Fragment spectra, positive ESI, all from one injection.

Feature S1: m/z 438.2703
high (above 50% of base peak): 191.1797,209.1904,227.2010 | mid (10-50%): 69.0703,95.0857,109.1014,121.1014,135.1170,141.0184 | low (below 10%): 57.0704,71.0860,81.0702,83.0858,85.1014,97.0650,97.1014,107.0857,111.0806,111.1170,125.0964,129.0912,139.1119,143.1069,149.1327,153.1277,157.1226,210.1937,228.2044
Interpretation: C20H40NO9+; most likely C20H36O9 as [M+NH4]+. No structure assigned. Class: Fatty Acyls. Confidence 0.99. RT 4.1 min.
Peak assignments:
  m/z 227.2010 C14H27O2+
  m/z 209.1904 C14H25O+
  m/z 191.1797 C14H23+
  m/z 157.1226 C9H17O2+
  m/z 153.1277 C10H17O+
  m/z 149.1327 C11H17+
  m/z 143.1069 C8H15O2+
  m/z 141.0184 C6H5O4+
  m/z 139.1119 C9H15O+
  m/z 135.1170 C10H15+
  m/z 129.0912 C7H13O2+
  m/z 125.0964 C8H13O+
  m/z 121.1014 C9H13+
  m/z 111.1170 C8H15+
  m/z 111.0806 C7H11O+
  m/z 109.1014 C8H13+
  m/z 107.0857 C8H11+
  m/z 97.1014 C7H13+
  m/z 97.0650 C6H9O+
  m/z 95.0857 C7H11+
  m/z 85.1014 C6H13+
  m/z 83.0858 C6H11+
  m/z 81.0702 C6H9+
  m/z 71.0860 C5H11+
  m/z 69.0703 C5H9+
  m/z 57.0704 C4H9+

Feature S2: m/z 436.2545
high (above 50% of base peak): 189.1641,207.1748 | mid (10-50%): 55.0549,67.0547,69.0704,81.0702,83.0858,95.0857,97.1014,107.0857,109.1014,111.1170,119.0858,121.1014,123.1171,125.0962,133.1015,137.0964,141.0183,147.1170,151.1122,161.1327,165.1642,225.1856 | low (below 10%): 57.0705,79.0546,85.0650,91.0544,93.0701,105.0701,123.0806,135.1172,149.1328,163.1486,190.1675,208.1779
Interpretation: C20H38NO9+; most likely C20H34O9 as [M+NH4]+. No structure assigned. Confidence 0.95. RT 3.9 min.
Peak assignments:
  m/z 225.1856 C14H25O2+
  m/z 207.1748 C14H23O+
  m/z 189.1641 C14H21+
  m/z 165.1642 C12H21+
  m/z 163.1486 C12H19+
  m/z 161.1327 C12H17+
  m/z 151.1122 C10H15O+
  m/z 149.1328 C11H17+
  m/z 147.1170 C11H15+
  m/z 141.0183 C6H5O4+
  m/z 137.0964 C9H13O+
  m/z 135.1172 C10H15+
  m/z 133.1015 C10H13+
  m/z 125.0962 C8H13O+
  m/z 123.1171 C9H15+
  m/z 123.0806 C8H11O+
  m/z 121.1014 C9H13+
  m/z 119.0858 C9H11+
  m/z 111.1170 C8H15+
  m/z 109.1014 C8H13+
  m/z 107.0857 C8H11+
  m/z 105.0701 C8H9+
  m/z 97.1014 C7H13+
  m/z 95.0857 C7H11+
  m/z 93.0701 C7H9+
  m/z 91.0544 C7H7+
  m/z 85.0650 C5H9O+
  m/z 83.0858 C6H11+
  m/z 81.0702 C6H9+
  m/z 79.0546 C6H7+
  m/z 69.0704 C5H9+
  m/z 67.0547 C5H7+
  m/z 57.0705 C4H9+
  m/z 55.0549 C4H7+

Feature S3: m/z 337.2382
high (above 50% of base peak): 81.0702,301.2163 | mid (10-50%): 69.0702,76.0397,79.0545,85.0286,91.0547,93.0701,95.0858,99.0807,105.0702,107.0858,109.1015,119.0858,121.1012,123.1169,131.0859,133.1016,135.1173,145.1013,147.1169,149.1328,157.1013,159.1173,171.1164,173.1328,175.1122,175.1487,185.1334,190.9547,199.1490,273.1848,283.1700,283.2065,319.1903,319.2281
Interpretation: The ion is C20H33O4+. Confidence 1.00. RT 4.1 min.
Peak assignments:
  m/z 319.2281 C20H31O3+
  m/z 301.2163 C20H29O2+
  m/z 283.2065 C20H27O+
  m/z 273.1848 C18H25O2+
  m/z 185.1334 C14H17+
  m/z 175.1487 C13H19+
  m/z 175.1122 C12H15O+
  m/z 173.1328 C13H17+
  m/z 171.1164 C13H15+
  m/z 159.1173 C12H15+
  m/z 157.1013 C12H13+
  m/z 149.1328 C11H17+
  m/z 147.1169 C11H15+
  m/z 145.1013 C11H13+
  m/z 135.1173 C10H15+
  m/z 133.1016 C10H13+
  m/z 131.0859 C10H11+
  m/z 123.1169 C9H15+
  m/z 121.1012 C9H13+
  m/z 119.0858 C9H11+
  m/z 109.1015 C8H13+
  m/z 107.0858 C8H11+
  m/z 105.0702 C8H9+
  m/z 99.0807 C6H11O+
  m/z 95.0858 C7H11+
  m/z 93.0701 C7H9+
  m/z 91.0547 C7H7+
  m/z 85.0286 C4H5O2+
  m/z 81.0702 C6H9+
  m/z 79.0545 C6H7+
  m/z 69.0702 C5H9+

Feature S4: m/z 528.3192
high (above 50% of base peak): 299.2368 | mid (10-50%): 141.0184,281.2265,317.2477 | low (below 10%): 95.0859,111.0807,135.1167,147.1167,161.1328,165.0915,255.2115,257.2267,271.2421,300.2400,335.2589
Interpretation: C27H46NO9+; most likely C27H42O9 as [M+NH4]+. No structure assigned. Class: Steroids and steroid derivatives. Confidence 0.96. RT 4.0 min.
Peak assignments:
  m/z 335.2589 C21H35O3+
  m/z 317.2477 C21H33O2+
  m/z 299.2368 C21H31O+
  m/z 281.2265 C21H29+
  m/z 271.2421 C20H31+
  m/z 257.2267 C19H29+
  m/z 255.2115 C19H27+
  m/z 165.0915 C10H13O2+
  m/z 161.1328 C12H17+
  m/z 147.1167 C11H15+
  m/z 141.0184 C6H5O4+
  m/z 135.1167 C10H15+
  m/z 111.0807 C7H11O+
  m/z 95.0859 C7H11+

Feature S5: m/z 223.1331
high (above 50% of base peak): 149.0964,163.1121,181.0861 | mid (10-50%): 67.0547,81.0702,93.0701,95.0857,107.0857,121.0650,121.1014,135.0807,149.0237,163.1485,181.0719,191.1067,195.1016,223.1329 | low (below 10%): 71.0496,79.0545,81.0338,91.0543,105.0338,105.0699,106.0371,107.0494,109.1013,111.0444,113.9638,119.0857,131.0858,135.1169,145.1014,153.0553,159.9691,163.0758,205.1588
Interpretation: The ion is C13H19O3+. Confidence 1.00. RT 4.0 min.
Peak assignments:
  m/z 223.1329 precursor
  m/z 195.1016 C11H15O3+
  m/z 191.1067 C12H15O2+
  m/z 181.0861 C10H13O3+
  m/z 163.1121 C11H15O+
  m/z 163.0758 C10H11O2+
  m/z 153.0553 C8H9O3+
  m/z 149.0964 C10H13O+
  m/z 145.1014 C11H13+
  m/z 135.1169 C10H15+
  m/z 135.0807 C9H11O+
  m/z 131.0858 C10H11+
  m/z 121.1014 C9H13+
  m/z 121.0650 C8H9O+
  m/z 119.0857 C9H11+
  m/z 111.0444 C6H7O2+
  m/z 109.1013 C8H13+
  m/z 107.0857 C8H11+
  m/z 107.0494 C7H7O+
  m/z 105.0699 C8H9+
  m/z 105.0338 C7H5O+
  m/z 95.0857 C7H11+
  m/z 93.0701 C7H9+
  m/z 91.0543 C7H7+
  m/z 81.0702 C6H9+
  m/z 81.0338 C5H5O+
  m/z 79.0545 C6H7+
  m/z 71.0496 C4H7O+
  m/z 67.0547 C5H7+

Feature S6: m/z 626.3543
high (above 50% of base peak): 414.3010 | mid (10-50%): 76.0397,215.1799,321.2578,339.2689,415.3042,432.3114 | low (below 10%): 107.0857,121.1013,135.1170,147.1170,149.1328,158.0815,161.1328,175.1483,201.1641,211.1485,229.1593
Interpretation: C32H52NO11+; most likely C32H51NO11 as [M+H]+. No structure assigned. Class: Steroids and steroid derivatives. Confidence 0.97. RT 3.9 min.
Peak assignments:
  m/z 432.3114 C26H42NO4+
  m/z 414.3010 C26H40NO3+
  m/z 339.2689 C24H35O+
  m/z 321.2578 C24H33+
  m/z 229.1593 C16H21O+
  m/z 215.1799 C16H23+
  m/z 211.1485 C16H19+
  m/z 201.1641 C15H21+
  m/z 175.1483 C13H19+
  m/z 161.1328 C12H17+
  m/z 158.0815 C7H12NO3+
  m/z 149.1328 C11H17+
  m/z 147.1170 C11H15+
  m/z 135.1170 C10H15+
  m/z 121.1013 C9H13+
  m/z 107.0857 C8H11+
  m/z 76.0397 C2H6NO2+
Chance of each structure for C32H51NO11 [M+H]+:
  Glycochenodeoxycholic acid 3-glucuronide, CC(CCC(=O)NCC(=O)O)C1CCC2C3C(O)CC4CC(OC5OC(C(=O)O)C(O)C(O)C5O)CCC4(C)C3CCC12C: 0.17
  CC(CCC(=O)NCC(=O)O)C1CCC2C3CCC4CC(OC5OC(C(=O)O)C(O)C(O)C5O)CCC4(C)C3CC(O)C12C (in silico): 0.12
  something else: 0.71

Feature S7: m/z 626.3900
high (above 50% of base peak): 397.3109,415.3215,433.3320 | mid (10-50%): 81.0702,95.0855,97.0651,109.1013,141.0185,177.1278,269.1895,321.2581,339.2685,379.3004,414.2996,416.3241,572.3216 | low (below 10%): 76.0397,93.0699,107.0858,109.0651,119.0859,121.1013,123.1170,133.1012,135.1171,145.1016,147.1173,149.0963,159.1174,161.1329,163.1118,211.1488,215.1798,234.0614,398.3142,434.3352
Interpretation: C33H56NO10+; most likely C33H52O10 as [M+NH4]+. No structure assigned. Class: Steroids and steroid derivatives. Confidence 0.92. RT 4.1 min.
Peak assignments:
  m/z 433.3320 C27H45O4+
  m/z 415.3215 C27H43O3+
  m/z 414.2996 C26H40NO3+
  m/z 397.3109 C27H41O2+
  m/z 339.2685 C24H35O+
  m/z 321.2581 C24H33+
  m/z 269.1895 C19H25O+
  m/z 234.0614 C8H12NO7+
  m/z 215.1798 C16H23+
  m/z 211.1488 C16H19+
  m/z 177.1278 C12H17O+
  m/z 163.1118 C11H15O+
  m/z 161.1329 C12H17+
  m/z 159.1174 C12H15+
  m/z 149.0963 C10H13O+
  m/z 147.1173 C11H15+
  m/z 145.1016 C11H13+
  m/z 141.0185 C6H5O4+
  m/z 135.1171 C10H15+
  m/z 133.1012 C10H13+
  m/z 123.1170 C9H15+
  m/z 121.1013 C9H13+
  m/z 119.0859 C9H11+
  m/z 109.1013 C8H13+
  m/z 109.0651 C7H9O+
  m/z 107.0858 C8H11+
  m/z 97.0651 C6H9O+
  m/z 95.0855 C7H11+
  m/z 93.0699 C7H9+
  m/z 81.0702 C6H9+

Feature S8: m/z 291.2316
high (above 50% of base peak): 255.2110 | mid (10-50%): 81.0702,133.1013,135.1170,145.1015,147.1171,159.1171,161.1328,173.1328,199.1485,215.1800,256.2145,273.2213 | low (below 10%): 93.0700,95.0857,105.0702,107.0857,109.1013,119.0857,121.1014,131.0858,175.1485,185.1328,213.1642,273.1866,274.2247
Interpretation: The ion is C19H31O2+. Class: Steroids and steroid derivatives. Confidence 1.00. RT 3.9 min.
Peak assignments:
  m/z 273.2213 C19H29O+
  m/z 255.2110 C19H27+
  m/z 215.1800 C16H23+
  m/z 213.1642 C16H21+
  m/z 175.1485 C13H19+
  m/z 173.1328 C13H17+
  m/z 161.1328 C12H17+
  m/z 159.1171 C12H15+
  m/z 147.1171 C11H15+
  m/z 145.1015 C11H13+
  m/z 135.1170 C10H15+
  m/z 133.1013 C10H13+
  m/z 131.0858 C10H11+
  m/z 121.1014 C9H13+
  m/z 119.0857 C9H11+
  m/z 109.1013 C8H13+
  m/z 107.0857 C8H11+
  m/z 105.0702 C8H9+
  m/z 95.0857 C7H11+
  m/z 93.0700 C7H9+
  m/z 81.0702 C6H9+

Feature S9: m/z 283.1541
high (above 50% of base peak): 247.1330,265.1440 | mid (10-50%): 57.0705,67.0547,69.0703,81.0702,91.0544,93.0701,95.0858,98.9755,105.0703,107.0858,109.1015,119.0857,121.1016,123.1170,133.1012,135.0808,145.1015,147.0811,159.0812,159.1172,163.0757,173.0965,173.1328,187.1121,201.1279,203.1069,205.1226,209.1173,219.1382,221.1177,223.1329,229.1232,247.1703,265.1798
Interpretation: C15H23O5+; most likely C15H22O5 as [M+H]+. No structure assigned. Confidence 0.91. RT 4.0 min.
Peak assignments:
  m/z 265.1440 C15H21O4+
  m/z 247.1330 C15H19O3+
  m/z 229.1232 C15H17O2+
  m/z 223.1329 C13H19O3+
  m/z 221.1177 C13H17O3+
  m/z 219.1382 C14H19O2+
  m/z 209.1173 C12H17O3+
  m/z 205.1226 C13H17O2+
  m/z 203.1069 C13H15O2+
  m/z 201.1279 C14H17O+
  m/z 187.1121 C13H15O+
  m/z 173.1328 C13H17+
  m/z 173.0965 C12H13O+
  m/z 163.0757 C10H11O2+
  m/z 159.1172 C12H15+
  m/z 147.0811 C10H11O+
  m/z 145.1015 C11H13+
  m/z 135.0808 C9H11O+
  m/z 133.1012 C10H13+
  m/z 123.1170 C9H15+
  m/z 121.1016 C9H13+
  m/z 119.0857 C9H11+
  m/z 109.1015 C8H13+
  m/z 107.0858 C8H11+
  m/z 105.0703 C8H9+
  m/z 95.0858 C7H11+
  m/z 93.0701 C7H9+
  m/z 91.0544 C7H7+
  m/z 81.0702 C6H9+
  m/z 69.0703 C5H9+
  m/z 67.0547 C5H7+
  m/z 57.0705 C4H9+
Chance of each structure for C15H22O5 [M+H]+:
  CCC1C(=O)OC2OC3(C)CCC4CCCC1C42OO3: 0.09
  CC1CCC2C(C)C(=O)OC3OC4CC1C32OC4(C)O: 0.08
  3,4-dimethyl-5-carboxypropyl-2-furanpentanoic acid, Cc1c(CCCCC(=O)O)oc(CCCC(=O)O)c1C: 0.04
  3,4-dimethyl-5-carboxyethyl-2-furanhexanoic acid, Cc1c(CCCCCC(=O)O)oc(CCC(=O)O)c1C: 0.03
  artemisinin, CC1CCC2C(C)C(=O)OC3OC4(C)CCC1C32OO4: 0.03
  something else: 0.73

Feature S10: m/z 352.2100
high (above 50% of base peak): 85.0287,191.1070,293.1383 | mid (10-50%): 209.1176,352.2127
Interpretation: The ion is C19H30NO5+. Confidence 0.98. RT 3.9 min.
Peak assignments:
  m/z 352.2127 precursor
  m/z 293.1383 C16H21O5+
  m/z 209.1176 C12H17O3+
  m/z 191.1070 C12H15O2+
  m/z 85.0287 C4H5O2+

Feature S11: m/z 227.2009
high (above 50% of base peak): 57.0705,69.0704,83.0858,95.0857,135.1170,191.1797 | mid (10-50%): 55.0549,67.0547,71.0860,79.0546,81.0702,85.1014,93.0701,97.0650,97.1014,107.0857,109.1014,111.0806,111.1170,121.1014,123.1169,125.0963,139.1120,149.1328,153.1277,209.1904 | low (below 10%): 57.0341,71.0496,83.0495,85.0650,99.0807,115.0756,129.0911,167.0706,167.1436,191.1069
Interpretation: The ion is C14H27O2+. May be an in-source fragment. Confidence 1.00. RT 4.1 min.
Peak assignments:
  m/z 209.1904 C14H25O+
  m/z 191.1797 C14H23+
  m/z 167.1436 C11H19O+
  m/z 153.1277 C10H17O+
  m/z 149.1328 C11H17+
  m/z 139.1120 C9H15O+
  m/z 129.0911 C7H13O2+
  m/z 125.0963 C8H13O+
  m/z 123.1169 C9H15+
  m/z 121.1014 C9H13+
  m/z 115.0756 C6H11O2+
  m/z 111.1170 C8H15+
  m/z 111.0806 C7H11O+
  m/z 109.1014 C8H13+
  m/z 107.0857 C8H11+
  m/z 99.0807 C6H11O+
  m/z 97.1014 C7H13+
  m/z 97.0650 C6H9O+
  m/z 95.0857 C7H11+
  m/z 93.0701 C7H9+
  m/z 85.1014 C6H13+
  m/z 85.0650 C5H9O+
  m/z 83.0858 C6H11+
  m/z 83.0495 C5H7O+
  m/z 81.0702 C6H9+
  m/z 79.0546 C6H7+
  m/z 71.0860 C5H11+
  m/z 71.0496 C4H7O+
  m/z 69.0704 C5H9+
  m/z 67.0547 C5H7+
  m/z 57.0705 C4H9+
  m/z 57.0341 C3H5O+
  m/z 55.0549 C4H7+

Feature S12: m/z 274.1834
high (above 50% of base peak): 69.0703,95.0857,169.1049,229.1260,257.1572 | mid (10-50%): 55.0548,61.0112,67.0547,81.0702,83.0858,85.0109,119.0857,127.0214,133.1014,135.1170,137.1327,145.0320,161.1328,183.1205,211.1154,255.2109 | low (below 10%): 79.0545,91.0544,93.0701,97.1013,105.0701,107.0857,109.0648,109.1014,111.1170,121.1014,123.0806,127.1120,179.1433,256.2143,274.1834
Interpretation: The ion is C14H28NO2S+. Confidence 0.93. RT 3.9 min.
Peak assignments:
  m/z 274.1834 precursor
  m/z 257.1572 C14H25O2S+
  m/z 229.1260 C12H21O2S+
  m/z 211.1154 C12H19OS+
  m/z 183.1205 C11H19S+
  m/z 179.1433 C12H19O+
  m/z 169.1049 C10H17S+
  m/z 161.1328 C12H17+
  m/z 145.0320 C6H9O2S+
  m/z 137.1327 C10H17+
  m/z 135.1170 C10H15+
  m/z 133.1014 C10H13+
  m/z 127.1120 C8H15O+
  m/z 127.0214 C6H7OS+
  m/z 123.0806 C8H11O+
  m/z 121.1014 C9H13+
  m/z 119.0857 C9H11+
  m/z 111.1170 C8H15+
  m/z 109.1014 C8H13+
  m/z 109.0648 C7H9O+
  m/z 107.0857 C8H11+
  m/z 105.0701 C8H9+
  m/z 97.1013 C7H13+
  m/z 95.0857 C7H11+
  m/z 93.0701 C7H9+
  m/z 91.0544 C7H7+
  m/z 85.0109 C4H5S+
  m/z 83.0858 C6H11+
  m/z 81.0702 C6H9+
  m/z 79.0545 C6H7+
  m/z 69.0703 C5H9+
  m/z 67.0547 C5H7+
  m/z 61.0112 C2H5S+
  m/z 55.0548 C4H7+

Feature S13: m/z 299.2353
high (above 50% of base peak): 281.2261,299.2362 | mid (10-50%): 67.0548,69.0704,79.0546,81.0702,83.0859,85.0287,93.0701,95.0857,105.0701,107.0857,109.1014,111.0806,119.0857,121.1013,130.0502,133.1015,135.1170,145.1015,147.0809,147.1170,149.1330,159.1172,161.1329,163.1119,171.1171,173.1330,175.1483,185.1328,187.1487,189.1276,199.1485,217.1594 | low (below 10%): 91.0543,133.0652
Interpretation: The ion is C21H31O+. Confidence 1.00. RT 4.0 min.
Peak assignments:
  m/z 299.2362 precursor
  m/z 281.2261 C21H29+
  m/z 217.1594 C15H21O+
  m/z 199.1485 C15H19+
  m/z 189.1276 C13H17O+
  m/z 187.1487 C14H19+
  m/z 185.1328 C14H17+
  m/z 175.1483 C13H19+
  m/z 173.1330 C13H17+
  m/z 171.1171 C13H15+
  m/z 163.1119 C11H15O+
  m/z 161.1329 C12H17+
  m/z 159.1172 C12H15+
  m/z 149.1330 C11H17+
  m/z 147.1170 C11H15+
  m/z 147.0809 C10H11O+
  m/z 145.1015 C11H13+
  m/z 135.1170 C10H15+
  m/z 133.1015 C10H13+
  m/z 133.0652 C9H9O+
  m/z 121.1013 C9H13+
  m/z 119.0857 C9H11+
  m/z 111.0806 C7H11O+
  m/z 109.1014 C8H13+
  m/z 107.0857 C8H11+
  m/z 105.0701 C8H9+
  m/z 95.0857 C7H11+
  m/z 93.0701 C7H9+
  m/z 91.0543 C7H7+
  m/z 83.0859 C6H11+
  m/z 81.0702 C6H9+
  m/z 79.0546 C6H7+
  m/z 69.0704 C5H9+
  m/z 67.0548 C5H7+

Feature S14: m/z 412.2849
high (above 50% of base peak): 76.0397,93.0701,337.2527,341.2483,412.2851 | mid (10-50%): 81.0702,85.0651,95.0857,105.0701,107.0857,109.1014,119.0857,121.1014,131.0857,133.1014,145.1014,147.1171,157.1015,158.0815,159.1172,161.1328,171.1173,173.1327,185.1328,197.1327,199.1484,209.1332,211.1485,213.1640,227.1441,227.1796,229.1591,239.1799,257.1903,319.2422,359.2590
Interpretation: Level 3: related to the [M+H-2H2O]+ ion of Glycoursodeoxycholic acid, CC(CCC(=O)NCC(=O)O)C1CCC2C3C(O)CC4CC(O)CCC4(C)C3CCC12C, with -H2 (-2.0157 Da). Ion formula C26H38NO3+. The formula is firmer than the structure. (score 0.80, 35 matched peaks). RT 3.9 min.
Peak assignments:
  m/z 412.2851 precursor
  m/z 337.2527 C24H33O+
  m/z 319.2422 C24H31+
  m/z 257.1903 C18H25O+
  m/z 239.1799 C18H23+
  m/z 229.1591 C16H21O+
  m/z 227.1796 C17H23+
  m/z 227.1441 C16H19O+
  m/z 213.1640 C16H21+
  m/z 211.1485 C16H19+
  m/z 209.1332 C16H17+
  m/z 199.1484 C15H19+
  m/z 197.1327 C15H17+
  m/z 185.1328 C14H17+
  m/z 173.1327 C13H17+
  m/z 171.1173 C13H15+
  m/z 161.1328 C12H17+
  m/z 159.1172 C12H15+
  m/z 158.0815 C7H12NO3+
  m/z 157.1015 C12H13+
  m/z 147.1171 C11H15+
  m/z 145.1014 C11H13+
  m/z 133.1014 C10H13+
  m/z 131.0857 C10H11+
  m/z 121.1014 C9H13+
  m/z 119.0857 C9H11+
  m/z 109.1014 C8H13+
  m/z 107.0857 C8H11+
  m/z 105.0701 C8H9+
  m/z 95.0857 C7H11+
  m/z 93.0701 C7H9+
  m/z 85.0651 C5H9O+
  m/z 81.0702 C6H9+
  m/z 76.0397 C2H6NO2+

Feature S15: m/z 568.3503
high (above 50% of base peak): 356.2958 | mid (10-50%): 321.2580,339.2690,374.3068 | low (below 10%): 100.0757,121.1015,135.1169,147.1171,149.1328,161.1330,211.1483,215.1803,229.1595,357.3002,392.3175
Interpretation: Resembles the [M+H]+ spectrum of a known compound (CC(CCC(=O)O)C1CCC2C3CCC4CC(OC5OC(C(=O)O)C(O)C(O)C5O)CCC4(C)C3CC(O)C12C, m/z 569.3320); the precursor differs by +HN -O. Formula C30H49NO9, [M+H]+. The link is tentative. RT 3.9 min.
Peak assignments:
  m/z 356.2958 C24H38NO+
  m/z 339.2690 C24H35O+
  m/z 229.1595 C16H21O+
  m/z 215.1803 C16H23+
  m/z 211.1483 C16H19+
  m/z 161.1330 C12H17+
  m/z 149.1328 C11H17+
  m/z 147.1171 C11H15+
  m/z 135.1169 C10H15+
  m/z 121.1015 C9H13+

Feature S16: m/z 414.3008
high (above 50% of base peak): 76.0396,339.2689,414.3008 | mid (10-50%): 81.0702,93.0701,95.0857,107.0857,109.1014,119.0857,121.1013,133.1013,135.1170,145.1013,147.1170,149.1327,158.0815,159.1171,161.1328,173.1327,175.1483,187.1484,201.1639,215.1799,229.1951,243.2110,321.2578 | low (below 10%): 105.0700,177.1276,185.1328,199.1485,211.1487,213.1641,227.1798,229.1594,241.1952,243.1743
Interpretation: The ion is C26H40NO3+. Class: Steroids and steroid derivatives. May be an in-source fragment. Confidence 1.00. RT 4.1 min.
Peak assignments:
  m/z 414.3008 precursor
  m/z 339.2689 C24H35O+
  m/z 321.2578 C24H33+
  m/z 243.2110 C18H27+
  m/z 243.1743 C17H23O+
  m/z 241.1952 C18H25+
  m/z 229.1951 C17H25+
  m/z 229.1594 C16H21O+
  m/z 227.1798 C17H23+
  m/z 215.1799 C16H23+
  m/z 213.1641 C16H21+
  m/z 211.1487 C16H19+
  m/z 201.1639 C15H21+
  m/z 199.1485 C15H19+
  m/z 187.1484 C14H19+
  m/z 185.1328 C14H17+
  m/z 177.1276 C12H17O+
  m/z 175.1483 C13H19+
  m/z 173.1327 C13H17+
  m/z 161.1328 C12H17+
  m/z 159.1171 C12H15+
  m/z 158.0815 C7H12NO3+
  m/z 149.1327 C11H17+
  m/z 147.1170 C11H15+
  m/z 145.1013 C11H13+
  m/z 135.1170 C10H15+
  m/z 133.1013 C10H13+
  m/z 121.1013 C9H13+
  m/z 119.0857 C9H11+
  m/z 109.1014 C8H13+
  m/z 107.0857 C8H11+
  m/z 105.0700 C8H9+
  m/z 95.0857 C7H11+
  m/z 93.0701 C7H9+
  m/z 81.0702 C6H9+
  m/z 76.0396 C2H6NO2+

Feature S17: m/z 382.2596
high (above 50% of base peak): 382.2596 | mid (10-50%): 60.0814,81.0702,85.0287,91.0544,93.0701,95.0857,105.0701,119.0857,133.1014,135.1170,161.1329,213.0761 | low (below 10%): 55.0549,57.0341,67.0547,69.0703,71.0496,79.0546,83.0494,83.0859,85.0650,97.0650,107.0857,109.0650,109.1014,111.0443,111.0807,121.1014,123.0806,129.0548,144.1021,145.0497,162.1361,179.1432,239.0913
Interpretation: Level 3: CAR 14:3;O | C21H35NO5 | [M+H]+. The places of the oxygens and of any double bond are not determined. RT 3.9 min.
Peak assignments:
  m/z 382.2596 precursor
  m/z 239.0913 C12H15O5+
  m/z 213.0761 C10H13O5+
  m/z 179.1432 C12H19O+
  m/z 161.1329 C12H17+
  m/z 145.0497 C6H9O4+
  m/z 144.1021 C7H14NO2+
  m/z 135.1170 C10H15+
  m/z 133.1014 C10H13+
  m/z 129.0548 C6H9O3+
  m/z 123.0806 C8H11O+
  m/z 121.1014 C9H13+
  m/z 119.0857 C9H11+
  m/z 111.0807 C7H11O+
  m/z 111.0443 C6H7O2+
  m/z 109.1014 C8H13+
  m/z 109.0650 C7H9O+
  m/z 107.0857 C8H11+
  m/z 105.0701 C8H9+
  m/z 97.0650 C6H9O+
  m/z 95.0857 C7H11+
  m/z 93.0701 C7H9+
  m/z 91.0544 C7H7+
  m/z 85.0650 C5H9O+
  m/z 85.0287 C4H5O2+
  m/z 83.0859 C6H11+
  m/z 83.0494 C5H7O+
  m/z 81.0702 C6H9+
  m/z 79.0546 C6H7+
  m/z 71.0496 C4H7O+
  m/z 69.0703 C5H9+
  m/z 67.0547 C5H7+
  m/z 60.0814 C3H10N+
  m/z 57.0341 C3H5O+
  m/z 55.0549 C4H7+

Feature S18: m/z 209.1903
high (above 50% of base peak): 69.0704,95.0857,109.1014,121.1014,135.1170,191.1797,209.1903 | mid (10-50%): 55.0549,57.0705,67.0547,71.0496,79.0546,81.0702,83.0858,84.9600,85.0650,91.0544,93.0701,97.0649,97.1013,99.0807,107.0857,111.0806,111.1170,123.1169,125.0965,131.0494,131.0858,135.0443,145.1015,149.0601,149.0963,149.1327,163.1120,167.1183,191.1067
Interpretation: The ion is C14H25O+. Class: Fatty Acyls. Confidence 1.00. RT 4.1 min.
Peak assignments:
  m/z 209.1903 precursor
  m/z 191.1797 C14H23+
  m/z 149.1327 C11H17+
  m/z 135.1170 C10H15+
  m/z 125.0965 C8H13O+
  m/z 123.1169 C9H15+
  m/z 121.1014 C9H13+
  m/z 111.1170 C8H15+
  m/z 111.0806 C7H11O+
  m/z 109.1014 C8H13+
  m/z 107.0857 C8H11+
  m/z 99.0807 C6H11O+
  m/z 97.1013 C7H13+
  m/z 97.0649 C6H9O+
  m/z 95.0857 C7H11+
  m/z 93.0701 C7H9+
  m/z 91.0544 C7H7+
  m/z 85.0650 C5H9O+
  m/z 83.0858 C6H11+
  m/z 81.0702 C6H9+
  m/z 79.0546 C6H7+
  m/z 71.0496 C4H7O+
  m/z 69.0704 C5H9+
  m/z 67.0547 C5H7+
  m/z 57.0705 C4H9+
  m/z 55.0549 C4H7+

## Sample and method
Organism: Homo sapiens
MS platform: Q Exactive
Method: C18 positive ESI, Q Exactive
Extract: methanol
Material: urine
Clinical group: healthy
Dataset: Amerindians UrbanizationGradient
